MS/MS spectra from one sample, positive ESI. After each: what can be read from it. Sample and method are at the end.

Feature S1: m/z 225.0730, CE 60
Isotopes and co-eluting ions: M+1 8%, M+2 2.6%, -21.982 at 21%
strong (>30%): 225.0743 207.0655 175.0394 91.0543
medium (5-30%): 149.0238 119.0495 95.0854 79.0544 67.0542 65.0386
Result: Composition C9H14NaO5+; not identified further. Another ion of the same compound would help confirm this. Confidence 0.95. Retention time: 3.8 min.
Peak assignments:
- 65.0386 C5H5+ (loss of C4H9NaO5)
- 67.0542 C5H7+ (loss of C4H7NaO5)
- 79.0544 C6H7+ (loss of C3H7NaO5)
- 91.0543 C7H7+ (loss of C2H7NaO5)
- 95.0854 C7H11+ (loss of C2H3NaO5)
- 119.0495 C8H7O+ (loss of CH7NaO4)
- 225.0743 C9H14NaO5+ (precursor)

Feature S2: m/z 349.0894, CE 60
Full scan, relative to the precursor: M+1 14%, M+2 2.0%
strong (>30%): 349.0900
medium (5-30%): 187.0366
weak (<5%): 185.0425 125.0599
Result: Composition C15H18NaO8+; not identified further. Confidence 0.99. Retention time: 4.0 min.
Peak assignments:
- 125.0599 C7H9O2+
- 185.0425 C6H10NaO5+ (loss of C9H8O3)
- 187.0366 C9H8NaO3+ (loss of C6H10O5)
- 349.0900 C15H18NaO8+ (precursor)

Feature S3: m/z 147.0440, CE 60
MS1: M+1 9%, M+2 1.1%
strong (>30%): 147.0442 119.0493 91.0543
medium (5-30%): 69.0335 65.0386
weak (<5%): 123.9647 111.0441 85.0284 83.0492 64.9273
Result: Composition C9H7O2+; not identified further. Possibly formed in the source. Confidence 1.00. Retention time: 3.5 min.
Peak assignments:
- 65.0386 C5H5+ (loss of C4H2O2)
- 91.0543 C7H7+ (loss of C2O2)
- 119.0493 C8H7O+ (loss of CO)
- 147.0442 C9H7O2+ (precursor)

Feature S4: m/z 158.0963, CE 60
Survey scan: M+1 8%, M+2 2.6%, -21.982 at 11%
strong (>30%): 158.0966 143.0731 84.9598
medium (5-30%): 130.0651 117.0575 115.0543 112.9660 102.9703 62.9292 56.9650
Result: Composition C11H12N+; not identified further. Possibly formed in the source. Confidence 0.98. Retention time: 4.1 min.
Peak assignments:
- 115.0543 C9H7+ (loss of C2H5N)
- 117.0575 C8H7N+•
- 130.0651 C9H8N+ (loss of C2H4)
- 143.0731 C10H9N+•
- 158.0966 C11H12N+ (precursor)

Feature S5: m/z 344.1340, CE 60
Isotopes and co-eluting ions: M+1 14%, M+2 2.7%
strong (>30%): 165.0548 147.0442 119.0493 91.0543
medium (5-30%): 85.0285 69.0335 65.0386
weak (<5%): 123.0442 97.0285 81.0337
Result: Likely formula C15H18O8 ([M+NH4]+, ion C15H22NO8+). Confidence 0.99. Retention time: 4.0 min.
Peak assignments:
- 65.0386 C5H5+
- 69.0335 C4H5O+
- 85.0285 C4H5O2+
- 91.0543 C7H7+
- 97.0285 C5H5O2+
- 119.0493 C8H7O+
- 147.0442 C9H7O2+ (loss of C6H15NO6)
- 165.0548 C9H9O3+ (loss of C6H13NO5)

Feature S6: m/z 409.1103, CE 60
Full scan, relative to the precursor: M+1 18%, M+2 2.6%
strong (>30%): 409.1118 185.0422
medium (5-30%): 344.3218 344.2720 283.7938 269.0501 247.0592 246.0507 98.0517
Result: Likely formula C17H22O10 ([M+Na]+, ion C17H22NaO10+). Confidence 0.92. Retention time: 4.1 min.
Peak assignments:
- 185.0422 C6H10NaO5+
- 246.0507 C11H11NaO5+•
- 269.0501 C8H13O10+ (loss of C9H9Na)
- 409.1118 C17H22NaO10+ (precursor)
Structure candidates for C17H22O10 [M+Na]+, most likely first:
- Sinapic acid O-glucoside, COc1cc(C=CC(=O)O)cc(OC)c1OC1OC(CO)C(O)C(O)C1O 0.48
- Sinapoylhexoside, COc1cc(C=CC(=O)OC2OC(CO)C(O)C(O)C2O)cc(OC)c1O 0.03
- not listed 0.49

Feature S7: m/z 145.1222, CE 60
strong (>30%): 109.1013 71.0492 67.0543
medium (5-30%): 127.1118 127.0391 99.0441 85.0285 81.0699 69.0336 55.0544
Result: Likely formula C8H16O2 ([M+H]+, ion C8H17O2+). Confidence 0.90. Retention time: 3.4 min.
Peak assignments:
- 55.0544 C4H7+ (loss of C4H10O2)
- 67.0543 C5H7+ (loss of C3H10O2)
- 69.0336 C4H5O+ (loss of C4H12O)
- 71.0492 C4H7O+ (loss of C4H10O)
- 81.0699 C6H9+ (loss of C2H8O2)
- 109.1013 C8H13+ (loss of 2 H2O)
- 127.1118 C8H15O+ (loss of H2O)

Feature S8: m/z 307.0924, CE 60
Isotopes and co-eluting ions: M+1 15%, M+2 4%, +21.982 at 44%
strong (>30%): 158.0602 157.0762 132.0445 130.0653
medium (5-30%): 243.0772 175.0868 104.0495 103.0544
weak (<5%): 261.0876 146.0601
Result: Likely formula C14H14N2O6 ([M+H]+, ion C14H15N2O6+). Confidence 0.96. Retention time: 4.1 min.
Peak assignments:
- 103.0544 C8H7+
- 104.0495 C7H6N+
- 130.0653 C9H8N+ (loss of C5H7NO6)
- 132.0445 C8H6NO+ (loss of C6H9NO5)
- 157.0762 C10H9N2+ (loss of C4H6O6)
- 158.0602 C10H8NO+ (loss of C4H7NO5)
- 175.0868 C10H11N2O+ (loss of C4H4O5)
- 243.0772 C13H11N2O3+ (loss of CH2O2 + H2O)
- 261.0876 C13H13N2O4+ (loss of CH2O2)

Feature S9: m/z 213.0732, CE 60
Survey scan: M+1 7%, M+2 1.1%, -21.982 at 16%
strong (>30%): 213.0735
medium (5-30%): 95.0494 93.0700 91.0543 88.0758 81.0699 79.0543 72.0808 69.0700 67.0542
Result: Composition C8H14NaO5+; not identified further. Another ion of the same compound would help confirm this. Confidence 0.95. Retention time: 3.5 min.
Peak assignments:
- 67.0542 C5H7+ (loss of C3H7NaO5)
- 69.0700 C5H9+ (loss of C3H5NaO5)
- 79.0543 C6H7+ (loss of C2H7NaO5)
- 81.0699 C6H9+ (loss of C2H5NaO5)
- 91.0543 C7H7+ (loss of CH7NaO5)
- 93.0700 C7H9+ (loss of CH5NaO5)
- 95.0494 C6H7O+ (loss of C2H7NaO4)
- 213.0735 C8H14NaO5+ (precursor)

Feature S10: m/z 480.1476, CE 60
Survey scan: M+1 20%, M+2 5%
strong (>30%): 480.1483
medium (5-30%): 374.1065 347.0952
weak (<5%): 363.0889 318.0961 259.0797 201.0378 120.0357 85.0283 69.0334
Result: [M+Na]+ of C20H27NO11: amygdalin, N#CC(OC1OC(COC2OC(CO)C(O)C(O)C2O)C(O)C(O)C1O)c1ccccc1, or an isomer much like it. Confidence 0.96. Retention time: 4.0 min.
Peak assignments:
- 69.0334 C4H5O+
- 85.0283 C4H5O2+
- 201.0378 C6H10NaO6+
- 259.0797 C9H16NaO7+
- 347.0952 C12H20NaO10+ (loss of C8H7NO)
- 374.1065 C13H21NNaO10+ (loss of C7H6O)
- 480.1483 C20H27NNaO11+ (precursor)
Structure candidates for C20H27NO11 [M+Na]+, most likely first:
- amygdalin, N#CC(OC1OC(COC2OC(CO)C(O)C(O)C2O)C(O)C(O)C1O)c1ccccc1 0.38
- Eucalyptosin A, N#CC(OC1OC(CO)C(O)C(O)C1OC1OC(CO)C(O)C(O)C1O)c1ccccc1 0.10
- N#CC(OC1OC(CO)C(OC2OC(CO)C(O)C(O)C2O)C(O)C1O)c1ccccc1 0.04
- not listed 0.48

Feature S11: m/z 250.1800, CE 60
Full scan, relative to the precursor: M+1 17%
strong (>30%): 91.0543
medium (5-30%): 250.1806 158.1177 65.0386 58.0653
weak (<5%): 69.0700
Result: Likely formula C15H24NO2 ([M]+, ion C15H24NO2+). Confidence 0.91. Retention time: 3.9 min.
Peak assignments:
- 58.0653 C3H8N+ (loss of C12H16O2)
- 65.0386 C5H5+ (loss of C10H19NO2)
- 91.0543 C7H7+ (loss of C8H17NO2)
- 158.1177 C8H16NO2+ (loss of C7H8)
- 250.1806 C15H24NO2+ (precursor)
Structure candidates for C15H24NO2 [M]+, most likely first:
- C[N+](C)(CCCCCC(=O)O)Cc1ccccc1 (in silico) 0.23
- not listed 0.77

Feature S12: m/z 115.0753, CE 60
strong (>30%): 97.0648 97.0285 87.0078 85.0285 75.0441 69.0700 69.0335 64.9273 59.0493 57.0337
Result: Composition C6H11O2+; not identified further. Confidence 1.00. Retention time: 3.9 min.
Peak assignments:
- 57.0337 C3H5O+ (loss of C3H6O)
- 59.0493 C3H7O+ (loss of C3H4O)
- 69.0335 C4H5O+ (loss of C2H6O)
- 69.0700 C5H9+ (loss of CH2O2)
- 75.0441 C3H7O2+ (loss of C3H4)
- 85.0285 C4H5O2+ (loss of C2H6)
- 97.0648 C6H9O+ (loss of H2O)

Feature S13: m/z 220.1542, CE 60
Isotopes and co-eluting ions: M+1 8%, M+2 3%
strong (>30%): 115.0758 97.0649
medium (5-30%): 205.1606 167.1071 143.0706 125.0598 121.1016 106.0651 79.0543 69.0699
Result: Likely formula C10H18O4 ([M+NH4]+, ion C10H22NO4+). Confidence 0.96. Retention time: 3.9 min.
Peak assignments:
- 69.0699 C5H9+ (loss of C5H13NO4)
- 79.0543 C6H7+ (loss of C4H15NO4)
- 97.0649 C6H9O+ (loss of C4H13NO3)
- 115.0758 C6H11O2+ (loss of C4H11NO2)
- 121.1016 C9H13+ (loss of CH9NO4)
- 125.0598 C7H9O2+ (loss of C3H13NO2)
- 143.0706 C7H11O3+ (loss of C3H11NO)
- 167.1071 C10H15O2+ (loss of 2 H2O + NH3)

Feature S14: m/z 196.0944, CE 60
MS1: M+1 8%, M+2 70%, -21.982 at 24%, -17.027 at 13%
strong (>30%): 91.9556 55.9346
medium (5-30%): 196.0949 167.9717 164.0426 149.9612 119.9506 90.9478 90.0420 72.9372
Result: No annotation. Retention time: 4.0 min.

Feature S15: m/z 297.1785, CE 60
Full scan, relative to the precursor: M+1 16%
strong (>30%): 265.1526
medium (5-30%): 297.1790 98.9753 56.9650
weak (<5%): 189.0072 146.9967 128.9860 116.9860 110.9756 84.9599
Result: Not annotated. Retention time: 3.7 min.

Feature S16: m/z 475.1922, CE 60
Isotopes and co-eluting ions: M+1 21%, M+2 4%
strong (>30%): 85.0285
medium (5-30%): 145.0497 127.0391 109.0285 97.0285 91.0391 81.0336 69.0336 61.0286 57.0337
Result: amygdalin, C20H27NO11, [M+NH4]+, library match (level 2). SMILES N#CC(OC1OC(COC2OC(CO)C(O)C(O)C2O)C(O)C(O)C1O)c1ccccc1 Regioisomers cannot be ruled out by MS2. Retention time: 4.0 min.
Peak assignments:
- 57.0337 C3H5O+
- 61.0286 C2H5O2+
- 69.0336 C4H5O+
- 81.0336 C5H5O+
- 85.0285 C4H5O2+
- 91.0391 C3H7O3+
- 97.0285 C5H5O2+
- 109.0285 C6H5O2+
- 127.0391 C6H7O3+
- 145.0497 C6H9O4+

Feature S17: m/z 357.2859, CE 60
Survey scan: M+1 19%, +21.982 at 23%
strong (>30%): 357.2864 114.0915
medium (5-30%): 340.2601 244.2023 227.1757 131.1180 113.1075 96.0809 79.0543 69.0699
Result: Likely formula C18H36N4O3 ([M+H]+, ion C18H37N4O3+). Confidence 0.95. Retention time: 3.7 min.
Peak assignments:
- 69.0699 C5H9+
- 79.0543 C6H7+
- 96.0809 C6H10N+
- 113.1075 C6H13N2+
- 114.0915 C6H12NO+
- 131.1180 C6H15N2O+
- 227.1757 C12H23N2O2+ (loss of C6H14N2O)
- 244.2023 C12H26N3O2+ (loss of C6H11NO)
- 340.2601 C18H34N3O3+ (loss of NH3)
- 357.2864 C18H37N4O3+ (precursor)
Structure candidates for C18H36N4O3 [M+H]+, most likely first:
- NCCCCCC(=O)NCCCCCC(=O)NCCCCCC(N)=O (in silico) 0.21
- not listed 0.79

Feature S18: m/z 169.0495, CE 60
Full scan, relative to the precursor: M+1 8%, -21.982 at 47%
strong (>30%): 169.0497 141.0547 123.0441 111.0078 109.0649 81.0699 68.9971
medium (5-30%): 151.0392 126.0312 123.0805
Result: Composition C8H9O4+; not identified further. Confidence 1.00. Retention time: 3.7 min.
Peak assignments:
- 68.9971 C3HO2+ (loss of C5H8O2)
- 81.0699 C6H9+ (loss of C2O4)
- 111.0078 C5H3O3+ (loss of C3H6O)
- 123.0441 C7H7O2+ (loss of CH2O2)
- 126.0312 C6H6O3+•
- 141.0547 C7H9O3+ (loss of CO)
- 151.0392 C8H7O3+ (loss of H2O)
- 169.0497 C8H9O4+ (precursor)

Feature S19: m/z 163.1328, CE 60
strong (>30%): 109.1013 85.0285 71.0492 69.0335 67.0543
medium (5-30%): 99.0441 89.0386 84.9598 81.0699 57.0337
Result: Likely formula C8H18O3 ([M+H]+, ion C8H19O3+). Confidence 0.99. Retention time: 3.4 min.
Peak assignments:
- 57.0337 C3H5O+ (loss of C5H14O2)
- 67.0543 C5H7+ (loss of C3H12O3)
- 69.0335 C4H5O+ (loss of C4H14O2)
- 71.0492 C4H7O+ (loss of C4H12O2)
- 81.0699 C6H9+ (loss of C2H10O3)
- 109.1013 C8H13+ (loss of 3 H2O)

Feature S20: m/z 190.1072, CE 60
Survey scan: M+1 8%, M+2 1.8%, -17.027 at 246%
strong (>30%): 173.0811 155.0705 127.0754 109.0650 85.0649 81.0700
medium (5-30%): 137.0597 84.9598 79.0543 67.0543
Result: Composition C8H16NO4+; not identified further. Confidence 1.00. Retention time: 3.7 min.
Peak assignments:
- 67.0543 C5H7+ (loss of C3H9NO4)
- 79.0543 C6H7+ (loss of C2H9NO4)
- 81.0700 C6H9+ (loss of C2H7NO4)
- 85.0649 C5H9O+ (loss of C3H7NO3)
- 109.0650 C7H9O+ (loss of CH7NO3)
- 127.0754 C7H11O2+ (loss of CH5NO2)
- 137.0597 C8H9O2+ (loss of 2 H2O + NH3)
- 155.0705 C8H11O3+ (loss of H2O + NH3)
- 173.0811 C8H13O4+ (loss of NH3)

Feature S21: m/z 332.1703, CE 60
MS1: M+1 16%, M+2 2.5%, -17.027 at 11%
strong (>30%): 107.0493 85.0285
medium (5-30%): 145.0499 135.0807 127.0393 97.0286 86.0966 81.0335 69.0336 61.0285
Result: Composition C15H26NO7+; not identified further. Confidence 1.00. Retention time: 3.6 min.
Peak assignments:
- 61.0285 C2H5O2+
- 69.0336 C4H5O+
- 81.0335 C5H5O+
- 85.0285 C4H5O2+
- 97.0286 C5H5O2+
- 107.0493 C7H7O+
- 127.0393 C6H7O3+
- 135.0807 C9H11O+ (loss of C6H15NO6)
- 145.0499 C6H9O4+ (loss of C9H17NO3)

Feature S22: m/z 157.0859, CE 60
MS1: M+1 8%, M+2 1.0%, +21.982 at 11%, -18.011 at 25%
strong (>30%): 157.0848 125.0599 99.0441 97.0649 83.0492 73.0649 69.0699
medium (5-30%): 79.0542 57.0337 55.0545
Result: Composition C8H13O3+; not identified further. Confidence 1.00. Retention time: 3.9 min.
Peak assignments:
- 55.0545 C4H7+ (loss of C4H6O3)
- 57.0337 C3H5O+ (loss of C5H8O2)
- 69.0699 C5H9+ (loss of C3H4O3)
- 73.0649 C4H9O+ (loss of C4H4O2)
- 79.0542 C6H7+ (loss of C2H6O3)
- 83.0492 C5H7O+ (loss of C3H6O2)
- 97.0649 C6H9O+ (loss of C2H4O2)
- 99.0441 C5H7O2+ (loss of C3H6O)
- 125.0599 C7H9O2+ (loss of CH4O)
- 157.0848 C8H13O3+ (precursor)

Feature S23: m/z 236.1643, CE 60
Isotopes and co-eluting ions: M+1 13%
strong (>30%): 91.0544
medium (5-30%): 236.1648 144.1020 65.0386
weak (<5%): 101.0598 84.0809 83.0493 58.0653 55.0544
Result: Likely formula C14H22NO2 ([M]+, ion C14H22NO2+). Confidence 0.71. Retention time: 3.3 min.
Peak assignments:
- 65.0386 C5H5+ (loss of C9H17NO2)
- 91.0544 C7H7+ (loss of C7H15NO2)
- 144.1020 C7H14NO2+ (loss of C7H8)
- 236.1648 C14H22NO2+ (precursor)
Structure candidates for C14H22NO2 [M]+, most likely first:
- C[N+](C)(CCCCC(=O)O)Cc1ccccc1 (in silico) 0.17
- not listed 0.83

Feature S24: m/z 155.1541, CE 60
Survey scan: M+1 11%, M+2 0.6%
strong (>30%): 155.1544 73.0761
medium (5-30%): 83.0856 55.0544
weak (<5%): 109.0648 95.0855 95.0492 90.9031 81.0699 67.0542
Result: Composition C9H19N2+; not identified further. Confidence 0.99. Retention time: 3.3 min.
Peak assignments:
- 55.0544 C4H7+ (loss of C5H12N2)
- 67.0542 C5H7+ (loss of C4H12N2)
- 73.0761 C3H9N2+ (loss of C6H10)
- 83.0856 C6H11+ (loss of C3H8N2)
- 155.1544 C9H19N2+ (precursor)

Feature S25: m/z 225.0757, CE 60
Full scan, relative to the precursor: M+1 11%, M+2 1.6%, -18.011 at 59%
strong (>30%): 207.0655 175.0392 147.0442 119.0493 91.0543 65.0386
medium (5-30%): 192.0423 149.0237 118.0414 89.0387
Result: [M+H]+ of Sinapic acid (C11H12O5); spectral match. COc1cc(C=CC(=O)O)cc(OC)c1O Stereochemistry is not determined. Retention time: 4.1 min.
Peak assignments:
- 65.0386 C5H5+ (loss of C6H8O5)
- 89.0387 C7H5+ (loss of C4H8O5)
- 91.0543 C7H7+ benzyl/tropylium
- 118.0414 C8H6O+•
- 119.0493 C8H7O+ (loss of C3H6O4)
- 147.0442 C9H7O2+ coumaroyl acylium
- 149.0237 C8H5O3+ (loss of C3H8O2)
- 175.0392 C10H7O3+ (loss of CH6O2)
- 192.0423 C10H8O4+•
- 207.0655 C11H11O4+ (loss of H2O)

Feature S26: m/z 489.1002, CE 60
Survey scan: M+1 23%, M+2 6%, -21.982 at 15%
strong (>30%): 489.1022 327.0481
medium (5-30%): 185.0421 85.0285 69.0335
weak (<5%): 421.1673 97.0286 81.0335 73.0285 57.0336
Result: Likely formula C21H22O12 ([M+Na]+, ion C21H22NaO12+). Confidence 0.95. Retention time: 3.7 min.
Peak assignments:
- 69.0335 C4H5O+
- 85.0285 C4H5O2+
- 185.0421 C6H10NaO5+
- 327.0481 C15H12NaO7+ (loss of C6H10O5)
- 489.1022 C21H22NaO12+ (precursor)

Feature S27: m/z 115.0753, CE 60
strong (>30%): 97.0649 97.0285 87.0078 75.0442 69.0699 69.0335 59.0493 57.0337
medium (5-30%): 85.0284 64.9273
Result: Composition C6H11O2+; not identified further. Confidence 1.00. Retention time: 3.3 min.
Peak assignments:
- 57.0337 C3H5O+ (loss of C3H6O)
- 59.0493 C3H7O+ (loss of C3H4O)
- 69.0335 C4H5O+ (loss of C2H6O)
- 69.0699 C5H9+ (loss of CH2O2)
- 75.0442 C3H7O2+ (loss of C3H4)
- 85.0284 C4H5O2+ (loss of C2H6)
- 97.0649 C6H9O+ (loss of H2O)

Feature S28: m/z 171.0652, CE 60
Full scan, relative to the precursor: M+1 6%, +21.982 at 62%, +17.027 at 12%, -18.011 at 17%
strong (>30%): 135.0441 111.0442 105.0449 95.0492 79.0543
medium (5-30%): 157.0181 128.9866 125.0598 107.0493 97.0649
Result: Likely formula C8H10O4 ([M+H]+, ion C8H11O4+). Confidence 0.92. Retention time: 3.6 min.
Peak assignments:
- 79.0543 C6H7+ (loss of C2H4O4)
- 95.0492 C6H7O+ (loss of C2H4O3)
- 97.0649 C6H9O+ (loss of C2H2O3)
- 107.0493 C7H7O+ (loss of CH2O2 + H2O)
- 111.0442 C6H7O2+ (loss of C2H4O2)
- 125.0598 C7H9O2+ (loss of CH2O2)
- 135.0441 C8H7O2+ (loss of 2 H2O)

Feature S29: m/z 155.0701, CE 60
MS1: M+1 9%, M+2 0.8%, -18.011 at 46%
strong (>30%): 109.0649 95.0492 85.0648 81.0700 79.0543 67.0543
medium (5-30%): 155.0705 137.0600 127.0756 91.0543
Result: Composition C8H11O3+; not identified further. Confidence 1.00. Retention time: 3.6 min.
Peak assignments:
- 67.0543 C5H7+ (loss of C3H4O3)
- 79.0543 C6H7+ (loss of C2H4O3)
- 81.0700 C6H9+ (loss of C2H2O3)
- 85.0648 C5H9O+ (loss of C3H2O2)
- 91.0543 C7H7+ (loss of CH2O2 + H2O)
- 95.0492 C6H7O+ (loss of C2H4O2)
- 109.0649 C7H9O+ (loss of CH2O2)
- 127.0756 C7H11O2+ (loss of CO)
- 137.0600 C8H9O2+ (loss of H2O)
- 155.0705 C8H11O3+ (precursor)

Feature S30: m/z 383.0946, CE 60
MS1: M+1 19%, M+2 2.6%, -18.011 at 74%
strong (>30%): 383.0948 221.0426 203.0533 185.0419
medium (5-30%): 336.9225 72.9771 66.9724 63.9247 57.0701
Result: Likely formula C15H20O10 ([M+Na]+, ion C15H20NaO10+). Confidence 0.97. Retention time: 3.3 min.
Peak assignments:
- 57.0701 C4H9+
- 185.0419 C6H10NaO5+ (loss of C9H10O5)
- 203.0533 C6H12NaO6+ (loss of C9H8O4)
- 221.0426 C9H10NaO5+ (loss of C6H10O5)
- 383.0948 C15H20NaO10+ (precursor)
Structure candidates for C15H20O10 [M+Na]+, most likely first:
- O=C(O)C(Cc1ccc(O)c(O)c1)OC1OC(CO)C(O)C(O)C1O 0.12
- not listed 0.88

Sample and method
Instrument: Thermo Q Exactive Orbitrap
This injection: method: positive mode, data-dependent top5 MS2; run type: pooled QC; chromatography: Reversed phase; ACQUITY UPLC BEH C18 (100 x 2.1mm,1.7um); material: Plant
Data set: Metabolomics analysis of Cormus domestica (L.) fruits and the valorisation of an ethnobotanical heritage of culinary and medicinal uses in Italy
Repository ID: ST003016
